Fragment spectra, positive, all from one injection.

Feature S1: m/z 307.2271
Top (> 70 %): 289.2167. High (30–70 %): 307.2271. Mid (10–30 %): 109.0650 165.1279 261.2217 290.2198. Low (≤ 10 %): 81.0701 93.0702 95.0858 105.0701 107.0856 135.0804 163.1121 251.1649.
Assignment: Ion formula C19H31O3+; adduct and structure open. Confidence 1.00. RT = 302 s.
Assigned peaks: 81.0701 C6H9+ | 93.0702 C7H9+ | 95.0858 C7H11+ | 105.0701 C8H9+ | 107.0856 C8H11+ | 109.0650 C7H9O+ | 135.0804 C9H11O+ | 163.1121 C11H15O+ | 165.1279 C11H17O+ | 251.1649 C15H23O3+ (C4H8 lost) | 261.2217 C18H29O+ (CH2O2 lost) | 289.2167 C19H29O2+ (H2O lost) | 307.2271 C19H31O3+ (precursor)

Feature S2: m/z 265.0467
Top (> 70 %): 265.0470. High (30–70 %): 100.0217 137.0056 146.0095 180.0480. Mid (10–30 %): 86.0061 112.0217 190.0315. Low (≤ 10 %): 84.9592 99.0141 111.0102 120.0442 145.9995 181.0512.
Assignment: Ion C12H13N2OS2+, likely [M+H]+ of C12H12N2OS2; structure open. Confidence 0.97. RT = 304 s.
Assigned peaks: 86.0061 C3H4NS+ | 100.0217 C4H6NS+ | 112.0217 C5H6NS+ | 120.0442 C7H6NO+ | 137.0056 C7H5OS+ | 146.0095 C5H8NS2+ | 180.0480 C9H10NOS+ (C3H3NS lost) | 190.0315 C10H8NOS+ (C2H5NS lost) | 265.0470 C12H13N2OS2+ (precursor)
Chance of each structure for C12H12N2OS2 [M+H]+: Oc1ccccc1C1=NC(C2N=CCS2)CS1 (in silico) (0.15) | other (0.85)

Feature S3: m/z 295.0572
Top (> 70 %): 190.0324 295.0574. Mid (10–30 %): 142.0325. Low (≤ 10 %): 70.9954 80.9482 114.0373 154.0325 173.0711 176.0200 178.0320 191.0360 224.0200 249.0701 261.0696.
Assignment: Ion C13H15N2O2S2+, likely [M+H]+ of C13H14N2O2S2; structure open. Confidence 0.94. RT = 287 s.
Assigned peaks: 70.9954 C3H3S+ | 114.0373 C5H8NS+ | 142.0325 C6H8NOS+ | 173.0711 C10H9N2O+ | 176.0200 C6H10NOS2+ | 190.0324 C10H8NOS+ | 261.0696 C13H13N2O2S+ (H2S lost) | 295.0574 C13H15N2O2S2+ (precursor)
Chance of each structure for C13H14N2O2S2 [M+H]+: O=CC1CSC(C2CSC(c3ccccc3O)=N2)N1 (in silico) (0.20) | other (0.80)

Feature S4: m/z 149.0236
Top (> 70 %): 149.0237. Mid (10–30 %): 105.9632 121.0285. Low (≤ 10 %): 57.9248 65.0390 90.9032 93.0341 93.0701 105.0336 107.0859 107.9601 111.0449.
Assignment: Ion formula C8H5O3+; adduct and structure open. Confidence 0.99. RT = 277 s.
Assigned peaks: 65.0390 C5H5+ (C3O3 lost) | 93.0341 C6H5O+ (C2O2 lost) | 105.0336 C7H5O+ (CO2 lost) | 121.0285 C7H5O2+ (CO lost) | 149.0237 C8H5O3+ (precursor)

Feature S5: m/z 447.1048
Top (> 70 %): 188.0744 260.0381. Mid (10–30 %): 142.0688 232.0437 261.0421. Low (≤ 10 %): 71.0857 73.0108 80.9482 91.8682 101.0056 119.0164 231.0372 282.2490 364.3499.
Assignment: Unassigned. RT = 289 s

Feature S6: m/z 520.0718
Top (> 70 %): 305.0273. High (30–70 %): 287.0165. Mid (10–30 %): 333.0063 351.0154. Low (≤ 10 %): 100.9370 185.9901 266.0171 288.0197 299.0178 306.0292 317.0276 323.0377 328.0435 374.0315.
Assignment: Unassigned. RT = 281 s

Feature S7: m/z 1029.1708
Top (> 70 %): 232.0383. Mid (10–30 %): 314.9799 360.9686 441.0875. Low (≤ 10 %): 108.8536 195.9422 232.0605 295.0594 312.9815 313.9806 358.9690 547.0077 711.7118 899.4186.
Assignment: Unassigned. RT = 296 s

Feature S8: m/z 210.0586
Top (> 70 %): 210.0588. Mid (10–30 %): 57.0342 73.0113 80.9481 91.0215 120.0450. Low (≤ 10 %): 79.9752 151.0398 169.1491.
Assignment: Ion C10H12NO2S+, likely [M+H]+ of C10H11NO2S; structure open. Confidence 0.95. RT = 287 s.
Assigned peaks: 57.0342 C3H5O+ | 73.0113 C3H5S+ | 91.0215 C3H7OS+ | 120.0450 C7H6NO+ (C3H6OS lost) | 210.0588 C10H12NO2S+ (precursor)
Chance of each structure for C10H11NO2S [M+H]+: Aerugine, OCC1CSC(c2ccccc2O)=N1 (0.21) | other (0.79)

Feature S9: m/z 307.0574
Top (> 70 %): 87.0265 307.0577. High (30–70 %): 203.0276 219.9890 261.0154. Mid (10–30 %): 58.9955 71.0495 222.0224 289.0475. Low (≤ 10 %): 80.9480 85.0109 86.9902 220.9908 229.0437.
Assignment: Ion C14H15N2O2S2+, likely [M+H]+ of C14H14N2O2S2; structure open. Confidence 0.91. RT = 277 s.
Assigned peaks: 58.9955 C2H3S+ | 71.0495 C4H7O+ | 85.0109 C4H5S+ | 86.9902 C3H3OS+ | 87.0265 C4H7S+ | 203.0276 C10H7N2OS+ | 219.9890 C10H6NOS2+ (C4H9NO lost) | 229.0437 C12H9N2OS+ (C2H6OS lost) | 261.0154 C12H9N2OS2+ (C2H6O lost) | 289.0475 C14H13N2OS2+ (H2O lost) | 307.0577 C14H15N2O2S2+ (precursor)

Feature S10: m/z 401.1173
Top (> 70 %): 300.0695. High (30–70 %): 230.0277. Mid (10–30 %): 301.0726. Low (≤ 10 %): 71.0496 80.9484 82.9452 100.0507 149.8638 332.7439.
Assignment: No confident match or formula. RT = 290 s

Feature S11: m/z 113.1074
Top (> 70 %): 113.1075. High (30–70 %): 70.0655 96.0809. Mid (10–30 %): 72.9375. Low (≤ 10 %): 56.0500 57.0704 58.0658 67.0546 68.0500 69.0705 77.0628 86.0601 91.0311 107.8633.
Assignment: Ion C6H13N2+, likely [M+H]+ of C6H12N2; structure open. Confidence 0.91. RT = 303 s.
Assigned peaks: 56.0500 C3H6N+ (C3H7N lost) | 57.0704 C4H9+ (C2H4N2 lost) | 58.0658 C3H8N+ (C3H5N lost) | 67.0546 C5H7+ (CH6N2 lost) | 68.0500 C4H6N+ (C2H7N lost) | 69.0705 C5H9+ (CH4N2 lost) | 70.0655 C4H8N+ (C2H5N lost) | 96.0809 C6H10N+ (NH3 lost) | 113.1075 C6H13N2+ (precursor)

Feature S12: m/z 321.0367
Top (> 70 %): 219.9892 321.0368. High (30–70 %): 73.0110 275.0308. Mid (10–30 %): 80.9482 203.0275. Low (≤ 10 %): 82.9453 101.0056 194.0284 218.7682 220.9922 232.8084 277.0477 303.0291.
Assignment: Ion C14H13N2O3S2+, likely [M+H]+ of C14H12N2O3S2; structure open. Confidence 0.97. RT = 288 s.
Assigned peaks: 73.0110 C3H5S+ | 101.0056 C4H5OS+ | 203.0275 C10H7N2OS+ | 219.9892 C10H6NOS2+ | 275.0308 C13H11N2OS2+ (CH2O2 lost) | 277.0477 C13H13N2OS2+ (CO2 lost) | 321.0368 C14H13N2O3S2+ (precursor)
Chance of each structure for C14H12N2O3S2 [M+H]+: CC1(C(=O)O)CSC(c2csc(-c3ccccc3O)n2)=N1 (in silico) (0.15) | other (0.85)

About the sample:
Instrument: Q Exactive
Run type: standard
Treatment: iron added
Project: Cheese culture extracts 20190516
MassIVE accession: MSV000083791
